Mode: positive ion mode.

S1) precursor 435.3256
435.325 | 9999 C30H43O2+ precursor / 145.101 | 1848 C11H13+ / 131.086 | 1842 C10H11+ / 121.102 | 1767 / 95.086 | 1686 C7H11+ / 105.070 | 1496 C8H9+ / 93.070 | 1378 C7H9+ / 119.086 | 1233 C9H11+
107.086 | 1087 C8H11+ / 157.102 | 1057 C12H13+ / 149.097 | 1030 C10H13O+ / 81.070 | 990 C6H9+ / 135.080 | 965 C9H11O+ / 133.101 | 899 C10H13+
Annotation: Tentative composition C30H43O2+. Estimated probability 0.87. Observed at 507 s.

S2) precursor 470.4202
417.373 | 9999 C28H49O2+ / 95.086 | 7280 C7H11+ / 81.070 | 5385 C6H9+ / 435.384 | 5224 C28H51O3+ / 121.101 | 3606 / 109.101 | 3508 C8H13+ / 113.096 | 3464 C7H13O+ / 85.101 | 2937 C6H13+
135.117 | 2898 C10H15+ / 83.086 | 2438 C6H11+ / 97.101 | 2304 C7H13+ / 93.070 | 2286 C7H9+ / 107.086 | 2125 C8H11+ / 149.133 | 2104 C11H17+
Annotation: Ion C28H56NO4+, likely [M+NH4]+ of C28H52O4; structure open. Estimated probability 0.99. Observed at 558 s.

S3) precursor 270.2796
270.280 | 9999 C17H36NO+ precursor / 84.081 | 1008 C5H10N+ / 83.086 | 618 C6H11+ / 97.102 | 531 C7H13+ / 252.269 | 363 C17H34N+ / 84.086 | 191
Annotation: Ion C17H36NO+, likely [M+H]+ of C17H35NO; structure open. Estimated probability 0.93. Observed at 523 s.

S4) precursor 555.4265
155.143 | 9999 C10H19O+ / 153.128 | 7397 C10H17O+ / 137.133 | 7280 C10H17+ / 171.138 | 4687 C10H19O2+ / 135.117 | 3620 C10H15+ / 95.086 | 3532 C7H11+ / 81.070 | 3508 C6H9+ / 161.133 | 2990 C12H17+
215.164 | 2452 C12H23O3+ / 179.143 | 2066 C12H19O+ / 197.154 | 1371 C12H21O2+ / 97.065 | 1104 C6H9O+ / 93.070 | 991 C7H9+ / 133.101 | 849 C10H13+
Annotation: Ion formula C32H59O7+; adduct and structure open. Another ion of the same compound would help confirm this. Estimated probability 0.96. Observed at 524 s.

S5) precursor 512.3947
379.358 | 9999 C25H47O2+ / 113.060 | 5483 C6H9O2+ / 125.060 | 5068 C7H9O2+ / 99.044 | 4841 C5H7O2+ / 155.070 | 4809 C8H11O3+ / 421.368 | 4323 C27H49O3+ / 95.086 | 3332 C7H11+ / 109.101 | 3313 C8H13+
323.331 | 3264 C22H43O+ / 83.086 | 3086 C6H11+ / 81.070 | 2939 C6H9+ / 97.101 | 2868 C7H13+ / 111.080 | 2815 C7H11O+ / 449.363 | 2759 C28H49O4+
Annotation: Ion formula C29H54NO6+; adduct and structure open. Estimated probability 0.93. Observed at 541 s.

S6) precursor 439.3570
191.180 | 9999 C14H23+ / 233.154 | 3872 C15H21O2+ / 439.358 | 3532 C30H47O2+ precursor / 95.086 | 806 C7H11+ / 135.117 | 666 C10H15+ / 251.164 | 655 / 109.102 | 545 C8H13+ / 121.101 | 521
205.159 | 416 C14H21O+ / 163.148 | 410 C12H19+ / 261.185 | 400 C17H25O2+ / 107.086 | 348 / 149.133 | 341 / 315.232 | 312
Annotation: Ion formula C30H47O2+; adduct and structure open. Likely class: Prenol lipids. Estimated probability 1.00. Observed at 532 s.

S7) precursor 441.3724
441.373 | 9999 C30H49O2+ precursor / 95.086 | 2868 C7H11+ / 109.101 | 2820 C8H13+ / 423.363 | 2417 C30H47O+ / 81.070 | 1965 C6H9+ / 159.117 | 1636 C12H15+ / 121.101 | 1604 / 107.086 | 1599 C8H11+
135.117 | 1542 C10H15+ / 147.117 | 1274 C11H15+ / 133.101 | 1184 C10H13+ / 123.117 | 1182 C9H15+ / 405.352 | 1151 C30H45+ / 161.132 | 1027 C12H17+
Annotation: Ion formula C30H49O2+; adduct and structure open. Estimated probability 1.00. Observed at 539 s.

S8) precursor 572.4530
155.143 | 9999 C10H19O+ / 153.128 | 7997 C10H17O+ / 137.133 | 7221 C10H17+ / 171.138 | 5825 C10H19O2+ / 215.165 | 4118 C12H23O3+ / 135.117 | 3462 C10H15+ / 95.086 | 3066 C7H11+ / 81.070 | 3061 C6H9+
179.143 | 2893 C12H19O+ / 161.133 | 2422 C12H17+ / 197.154 | 1816 C12H21O2+ / 385.295 | 1435 C22H41O5+ / 367.285 | 1243 C22H39O4+ / 305.247 | 788 C20H33O2+
Annotation: Ion C32H62NO7+, likely [M+NH4]+ of C32H58O7; structure open. Estimated probability 0.98. Observed at 523 s.

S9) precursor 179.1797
109.101 | 9999 C8H13+ / 123.117 | 7343 C9H15+ / 95.086 | 5790 C7H11+ / 81.070 | 4907 C6H9+ / 83.086 | 1237 C6H11+ / 179.180 | 1042 C13H23+ precursor / 97.101 | 782 C7H13+ / 137.132 | 219
Annotation: Ion formula C13H23+; adduct and structure open. Estimated probability 1.00. Observed at 532 s.

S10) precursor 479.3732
129.055 | 9999 C6H9O3+ / 127.075 | 9384 C7H11O2+ / 85.101 | 4936 C6H13+ / 101.060 | 4135 C5H9O2+ / 95.086 | 2546 C7H11+ / 149.133 | 2541 C11H17+ / 163.148 | 2218 C12H19+ / 81.070 | 2131 C6H9+
97.101 | 2058 C7H13+ / 83.086 | 2048 C6H11+ / 107.086 | 2008 C8H11+ / 135.117 | 1925 C10H15+ / 109.101 | 1802 C8H13+ / 177.164 | 1726 C13H21+
Annotation: Tentative composition C29H51O5+. Estimated probability 0.77. Observed at 567 s.

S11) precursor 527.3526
145.101 | 9999 C11H13+ / 119.086 | 9804 C9H11+ / 157.102 | 6923 C12H13+ / 105.070 | 6313 C8H9+ / 131.086 | 5576 C10H11+ / 95.086 | 5288 C7H11+ / 107.085 | 4875 C8H11+ / 109.101 | 4748 C8H13+
133.101 | 4575 C10H13+ / 93.070 | 4379 C7H9+ / 143.086 | 4128 C11H11+ / 81.070 | 4001 C6H9+ / 159.117 | 3869 C12H15+ / 123.080 | 3798
Annotation: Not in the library, but it fragments like Astaxanthin (CC(C=CC=C(C)C=CC1C(C)C(=O)C(=O)CC1(C)C)=CC=CC=C(C)C=CC=C(C)C=CC1C(C)C(=O)C(=O)CC1(C)C) offset by -70.0419 = -C4H6O. So [M+H]+ of C36H46O3. The link is tentative. Observed at 549 s.

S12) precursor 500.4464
109.101 | 9999 C8H13+ / 95.086 | 8793 C7H11+ / 121.101 | 7538 / 107.086 | 7031 C8H11+ / 135.117 | 6464 C10H15+ / 81.070 | 6181 C6H9+ / 93.070 | 6181 C7H9+ / 163.148 | 4914 C12H19+
133.101 | 4807 C10H13+ / 147.117 | 4555 C11H15+ / 161.133 | 4084 C12H17+ / 149.133 | 4006 C11H17+ / 119.086 | 3940 C9H11+ / 123.117 | 3752 C9H15+
Annotation: Ion formula C33H58NO2+; adduct and structure open. Likely class: Prenol lipids. Estimated probability 0.97. Observed at 567 s.

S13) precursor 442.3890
389.342 | 9999 / 95.086 | 5776 C7H11+ / 407.352 | 4836 C26H47O3+ / 81.070 | 4680 C6H9+ / 121.101 | 3398 / 109.101 | 3225 C8H13+ / 135.117 | 2971 C10H15+ / 93.070 | 2502 C7H9+
149.133 | 2301 C11H17+ / 97.101 | 2287 C7H13+ / 107.086 | 2281 C8H11+ / 83.086 | 1969 C6H11+ / 123.117 | 1798 C9H15+ / 371.332 | 1395
Annotation: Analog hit: MG 18:1 | [M+NH4]+ | delta +68.0626 | +C5H8. Formula C26H48O4, [M+NH4]+. The scaffold is a hypothesis. Observed at 506 s.

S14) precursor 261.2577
109.101 | 9999 C8H13+ / 95.086 | 6342 C7H11+ / 123.117 | 5771 C9H15+ / 81.070 | 4834 C6H9+ / 261.258 | 4685 C19H33+ precursor / 137.133 | 3579 C10H17+ / 163.148 | 2304 C12H19+ / 149.133 | 1955 C11H17+
135.117 | 1705 C10H15+ / 83.086 | 1578 C6H11+ / 121.101 | 1482 / 191.180 | 1382 C14H23+ / 177.164 | 1271 C13H21+ / 151.149 | 1106 C11H19+
Annotation: Ion formula C19H33+; adduct and structure open. Estimated probability 1.00. Observed at 534 s.

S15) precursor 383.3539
97.101 | 9999 C7H13+ / 83.086 | 7514 C6H11+ / 81.070 | 6474 C6H9+ / 95.086 | 6459 C7H11+ / 111.117 | 5776 C8H15+ / 109.101 | 4516 C8H13+ / 347.332 | 3911 C24H43O+ / 123.117 | 2536 C9H15+
125.132 | 2337 C9H17+ / 85.101 | 1993 C6H13+ / 135.117 | 1431 C10H15+ / 85.065 | 1426 C5H9O+ / 329.320 | 1390 C24H41+ / 149.133 | 1359 C11H17+
Annotation: Ion C24H47O3+, likely [M+H]+ of C24H46O3; structure open. Estimated probability 0.78. Observed at 521 s.

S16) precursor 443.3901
425.379 | 9999 C30H49O+ / 407.368 | 3342 C30H47+ / 119.085 | 3130 C9H11+ / 109.101 | 2998 C8H13+ / 95.086 | 2622 C7H11+ / 111.081 | 2405 C7H11O+ / 147.117 | 1810 C11H15+ / 171.117 | 1802 C13H15+
133.101 | 1747 C10H13+ / 121.101 | 1532 / 81.070 | 1531 C6H9+ / 443.390 | 1250 C30H51O2+ precursor / 135.117 | 1233 C10H15+ / 137.096 | 1222 C9H13O+
Annotation: Ion C30H51O2+, likely [M+H]+ of C30H50O2; structure open. Likely class: Steroids and steroid derivatives. Estimated probability 0.75. Observed at 557 s.

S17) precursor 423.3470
165.091 | 9999 C10H13O2+ / 85.101 | 9564 C6H13+ / 151.075 | 9208 C9H11O2+ / 177.091 | 5698 C11H13O2+ / 191.107 | 3591 C12H15O2+ / 179.107 | 3291 C11H15O2+ / 163.075 | 3283 C10H11O2+ / 405.337 | 2251 C26H45O3+
205.123 | 2075 C13H17O2+ / 219.138 | 2041 C14H19O2+ / 83.086 | 1971 C6H11+ / 233.154 | 1661 / 95.086 | 1543 C7H11+ / 215.143 | 1427 C15H19O+
Annotation: Tentative composition C26H47O4+. Estimated probability 0.78. Observed at 554 s.

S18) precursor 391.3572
95.086 | 9999 C7H11+ / 81.070 | 8935 C6H9+ / 109.101 | 5751 C8H13+ / 149.023 | 4221 / 391.358 | 3899 C26H47O2+ precursor / 123.117 | 3095 C9H15+ / 83.086 | 1990 C6H11+ / 97.101 | 1835 C7H13+
137.133 | 1301 C10H17+ / 121.101 | 976 / 373.347 | 939 C26H45O+ / 135.117 | 817 C10H15+ / 79.054 | 721 C6H7+ / 111.117 | 693 C8H15+
Annotation: Ion formula C26H47O2+; adduct and structure open. Likely class: Fatty Acyls. Estimated probability 0.98. Observed at 547 s.

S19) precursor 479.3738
129.055 | 9999 C6H9O3+ / 127.075 | 9496 C7H11O2+ / 85.101 | 4880 C6H13+ / 101.060 | 3635 C5H9O2+ / 95.086 | 3076 C7H11+ / 149.133 | 2863 C11H17+ / 81.070 | 2710 C6H9+ / 289.289 | 2235 C21H37+
163.148 | 2051 C12H19+ / 135.117 | 1918 C10H15+ / 109.101 | 1821 C8H13+ / 177.164 | 1816 C13H21+ / 97.101 | 1808 C7H13+ / 107.086 | 1730 C8H11+
Annotation: Tentative composition C29H51O5+. Estimated probability 0.77. Observed at 538 s.

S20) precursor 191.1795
191.180 | 9999 C14H23+ precursor / 135.117 | 5024 C10H15+ / 95.086 | 4091 C7H11+ / 121.101 | 3615 / 109.101 | 3027 C8H13+ / 149.133 | 2474 C11H17+ / 107.086 | 1993 C8H11+ / 93.070 | 1057 C7H9+
83.086 | 671 C6H11+ / 81.070 | 610 C6H9+ / 97.101 | 433 C7H13+ / 123.117 | 355 C9H15+ / 79.054 | 272 C6H7+ / 91.054 | 119
Annotation: Ion formula C14H23+; adduct and structure open. Estimated probability 1.00. Observed at 531 s.

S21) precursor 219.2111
109.101 | 9999 C8H13+ / 95.086 | 7079 C7H11+ / 123.117 | 5092 C9H15+ / 149.133 | 4929 C11H17+ / 163.148 | 4736 C12H19+ / 219.211 | 4658 C16H27+ precursor / 81.070 | 2859 C6H9+ / 107.086 | 2746 C8H11+
135.117 | 2320 C10H15+ / 121.101 | 1954 / 93.070 | 1241 C7H9+ / 137.133 | 1033 C10H17+ / 83.086 | 737 C6H11+ / 82.945 | 723
Annotation: Ion formula C16H27+; adduct and structure open. Estimated probability 1.00. Observed at 532 s.

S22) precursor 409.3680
95.086 | 9999 C7H11+ / 81.070 | 8822 C6H9+ / 109.101 | 6440 C8H13+ / 391.357 | 5449 C26H47O2+ / 123.117 | 3278 C9H15+ / 97.101 | 2344 C7H13+ / 83.086 | 2302 C6H11+ / 137.132 | 1532 C10H17+
373.347 | 1232 C26H45O+ / 121.101 | 981 / 111.117 | 944 C8H15+ / 135.117 | 853 C10H15+ / 151.148 | 804 C11H19+ / 93.070 | 625 C7H9+
Annotation: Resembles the [M+H]+ spectrum of FA 22:1 (m/z 339.3258); the precursor differs by +C4H6O. Ion C26H49O3+, neutral C26H48O3. The formula is firmer than the structure. Observed at 547 s.

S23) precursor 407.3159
179.107 | 9999 C11H15O2+ / 133.101 | 2453 C10H13+ / 161.096 | 2453 C11H13O+ / 107.086 | 1706 C8H11+ / 135.117 | 963 C10H15+ / 93.070 | 799 C7H9+ / 121.065 | 544 C8H9O+ / 197.117 | 478 C11H17O3+
105.070 | 348 / 91.054 | 250 / 229.216 | 216
Annotation: Ion C25H43O4+, likely [M+H]+ of C25H42O4; structure open. Estimated probability 0.91. Observed at 529 s.
Candidates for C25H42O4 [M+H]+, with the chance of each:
CCCCCCCCCCCCCC(=O)OC1CC(C)(C)C2=CC(=O)OC2(C)C1 (in silico) (0.21)
not listed (0.79)

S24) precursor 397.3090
397.309 | 9999 C27H41O2+ precursor / 189.091 | 8222 C12H13O2+ / 95.086 | 3298 C7H11+ / 203.107 | 2370 C13H15O2+ / 81.070 | 2047 C6H9+ / 109.101 | 1526 C8H13+ / 161.096 | 1345 C11H13O+ / 191.107 | 1223 C12H15O2+
121.101 | 1207 / 107.086 | 1130 C8H11+ / 147.117 | 1050 C11H15+ / 369.279 | 1036 C25H37O2+ / 369.317 | 980 / 119.086 | 978 C9H11+
Annotation: Ion formula C27H41O2+; adduct and structure open. Likely class: Steroids and steroid derivatives. Estimated probability 0.99. Observed at 517 s.
Candidates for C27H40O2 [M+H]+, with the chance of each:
CC(C)CCCC(C)C1CCC2C3=C(CCC21C)C1(C)CCC(=O)CC1=CC3=O (in silico) (0.06)
CC(C)CCCC(C)C1CCC2C3=CC(=O)C4=CC(=O)CCC4(C)C3CCC21C (in silico) (0.04)
not listed (0.90)

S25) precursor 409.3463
177.128 | 9999 C12H17O+ / 409.346 | 3518 C29H45O+ precursor / 135.117 | 3286 C10H15+ / 135.081 | 2883 C9H11O+ / 149.133 | 1886 C11H17+ / 163.148 | 1776 C12H19+ / 95.086 | 1763 C7H11+ / 133.101 | 1744 C10H13+
159.117 | 1709 C12H15+ / 109.101 | 1691 C8H13+ / 107.086 | 1433 C8H11+ / 273.258 | 1329 C20H33+ / 81.070 | 1197 C6H9+ / 123.117 | 1181 C9H15+
Annotation: Tentative composition C29H45O+. Another ion of the same compound would help confirm this. Estimated probability 0.71. Observed at 537 s.

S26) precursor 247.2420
109.101 | 9999 C8H13+ / 123.117 | 9779 C9H15+ / 95.086 | 9662 C7H11+ / 247.243 | 6547 C18H31+ precursor / 81.070 | 6518 C6H9+ / 137.133 | 5380 C10H17+ / 177.164 | 3889 C13H21+ / 163.148 | 3381 C12H19+
149.133 | 2544 C11H17+ / 121.101 | 2394 / 191.180 | 2140 C14H23+ / 135.117 | 2046 C10H15+ / 124.087 | 1900 / 107.086 | 1892 C8H11+
Annotation: Ion formula C18H31+; adduct and structure open. Estimated probability 1.00. Observed at 532 s.

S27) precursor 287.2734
163.148 | 9999 C12H19+ / 287.274 | 8227 C21H35+ precursor / 149.133 | 6410 C11H17+ / 109.101 | 6401 C8H13+ / 95.086 | 6078 C7H11+ / 81.070 | 4262 C6H9+ / 177.164 | 4001 C13H21+ / 123.117 | 3862 C9H15+
107.086 | 3684 C8H11+ / 121.101 | 3664 / 191.180 | 3154 C14H23+ / 135.117 | 2873 C10H15+ / 217.195 | 2148 C16H25+ / 137.133 | 1942 C10H17+
Annotation: Ion formula C21H35+; adduct and structure open. Estimated probability 1.00. Observed at 532 s.

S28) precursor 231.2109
231.211 | 9999 C17H27+ precursor / 109.101 | 1897 C8H13+ / 121.101 | 1570 / 149.133 | 1390 C11H17+ / 175.148 | 1341 C13H19+ / 161.133 | 1230 C12H17+ / 95.086 | 1167 C7H11+ / 135.117 | 1119 C10H15+
123.117 | 1095 C9H15+ / 107.086 | 1084 C8H11+ / 147.117 | 577 C11H15+ / 81.070 | 532 C6H9+ / 93.070 | 475 C7H9+ / 137.133 | 392 C10H17+
Annotation: Ion formula C17H27+; adduct and structure open. Estimated probability 1.00. Observed at 532 s.

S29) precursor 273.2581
95.086 | 9999 C7H11+ / 149.133 | 8085 C11H17+ / 273.258 | 6938 C20H33+ precursor / 163.148 | 6533 C12H19+ / 109.101 | 4343 C8H13+ / 123.117 | 3525 C9H15+ / 177.164 | 3286 C13H21+ / 121.101 | 3252
107.086 | 3193 C8H11+ / 135.117 | 2959 C10H15+ / 81.070 | 2396 C6H9+ / 203.180 | 1915 C15H23+ / 217.196 | 1832 C16H25+ / 161.133 | 1438 C12H17+
Annotation: Ion formula C20H33+; adduct and structure open. Estimated probability 1.00. Observed at 530 s.

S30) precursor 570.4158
305.211 | 9999 C19H29O3+ / 93.070 | 3889 C7H9+ / 79.054 | 2883 C6H7+ / 81.070 | 2379 C6H9+ / 91.054 | 2334 C7H7+ / 535.378 | 2262 C35H51O4+ / 105.070 | 2248 C8H9+ / 95.086 | 2234 C7H11+
213.164 | 2228 C16H21+ / 121.101 | 2204 / 147.117 | 2115 C11H15+ / 119.086 | 1891 C9H11+ / 133.101 | 1885 C10H13+ / 107.086 | 1689 C8H11+
Annotation: DG 16:4_16:4, C35H52O5, [M+NH4]+; diacylglycerol by its class-specific fragments. Chain lengths come from the fragments; sn-positions and double-bond positions are open. Observed at 552 s.

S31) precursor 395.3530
95.086 | 9999 C7H11+ / 81.070 | 8080 C6H9+ / 109.101 | 6367 C8H13+ / 377.341 | 5869 C25H45O2+ / 123.117 | 2734 C9H15+ / 83.086 | 2107 C6H11+ / 97.101 | 2010 C7H13+ / 137.133 | 1681 C10H17+
359.332 | 1279 C25H43O+ / 135.117 | 1208 C10H15+ / 121.101 | 909 / 111.117 | 834 C8H15+ / 93.070 | 768 C7H9+ / 151.148 | 687 C11H19+
Annotation: Level 3: related to FA 22:1, with +C3H4O (+56.0262 Da). Ion C25H47O3+, neutral C25H46O3. The formula is firmer than the structure. Observed at 521 s.

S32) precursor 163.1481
163.148 | 9999 C12H19+ precursor / 107.086 | 4951 C8H11+ / 121.101 | 1715 / 93.070 | 1654 C7H9+ / 81.070 | 1520 C6H9+ / 95.086 | 1169 C7H11+ / 135.117 | 875 C10H15+ / 105.033 | 377
79.054 | 366 C6H7+ / 91.054 | 269 C7H7+ / 83.086 | 260 C6H11+ / 80.948 | 214 / 105.070 | 139 / 122.071 | 110
Annotation: Ion formula C12H19+; adduct and structure open. Estimated probability 1.00. Co-elutes with S26, which gives this ion as a fragment: possibly formed in the source. Observed at 533 s.

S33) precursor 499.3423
189.055 | 9999 C11H9O3+ / 217.086 | 2519 C13H13O3+ / 159.044 | 2379 C10H7O2+ / 259.097 | 1614 C15H15O4+ / 171.044 | 1012 C11H7O2+ / 90.977 | 950 / 226.952 | 637 / 199.076 | 594 C13H11O2+
158.965 | 517 / 241.086 | 510 C15H13O3+ / 499.338 | 393 C31H47O5+ precursor / 147.044 | 309
Annotation: Tentative composition C31H47O5+. Estimated probability 0.65. Observed at 519 s.

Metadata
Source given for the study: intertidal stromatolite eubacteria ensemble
Instrument: Q Exactive
Preparation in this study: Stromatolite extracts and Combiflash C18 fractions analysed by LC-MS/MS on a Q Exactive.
Sample metadata: setting: intertidal pool
Data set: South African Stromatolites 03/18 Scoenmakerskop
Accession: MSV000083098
